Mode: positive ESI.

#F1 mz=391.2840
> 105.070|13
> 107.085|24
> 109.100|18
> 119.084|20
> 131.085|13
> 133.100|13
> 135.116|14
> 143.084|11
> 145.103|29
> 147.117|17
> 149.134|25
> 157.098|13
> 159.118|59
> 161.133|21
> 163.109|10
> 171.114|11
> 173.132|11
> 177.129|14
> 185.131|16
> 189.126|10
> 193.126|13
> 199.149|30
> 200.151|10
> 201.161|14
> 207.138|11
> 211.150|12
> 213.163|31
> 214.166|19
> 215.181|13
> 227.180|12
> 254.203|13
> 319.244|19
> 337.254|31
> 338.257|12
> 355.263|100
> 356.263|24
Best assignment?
[M+H-H2O]+, C24H40O5, CC(CCC(=O)O)C1CCC2C3C(O)C(O)C4CC(O)CCC4(C)C3CCC12C, Muricholic acid [level 2] Alternative with the same formula: 3a,4b,7a-trihydroxy-5b-cholanoic acid (CC(CCC(=O)O)C1CCC2C3C(O)CC4C(O)C(O)CCC4(C)C3CCC12C). Eluted at 4.8 min.
Peak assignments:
- 355.263 C24H35O2+
- 254.203 C19H26+•
- 213.163 C16H21+
- 207.138 C13H19O2+
- 173.132 C13H17+
- 161.133 C12H17+
- 147.117 C11H15+
- 135.116 C10H15+
- 131.085 C10H11+
- 119.084 C9H11+
- 109.100 C8H13+
- 107.085 C8H11+
- 105.070 C8H9+

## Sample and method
Organism: Mus musculus
Acquired on: impact
Study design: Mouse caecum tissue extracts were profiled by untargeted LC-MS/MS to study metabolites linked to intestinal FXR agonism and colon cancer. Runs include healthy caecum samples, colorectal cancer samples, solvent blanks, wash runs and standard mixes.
Sample metadata: method: C18 RP-UHPLC, Bruker Maxis Impact, positive ESI; health: healthy; extract: methanol-water (1:1); material: caecum tissue
Dataset: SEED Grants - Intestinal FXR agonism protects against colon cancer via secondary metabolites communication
Tags: SEED Grants, Mouse, GNPS, Metabolomics
Repository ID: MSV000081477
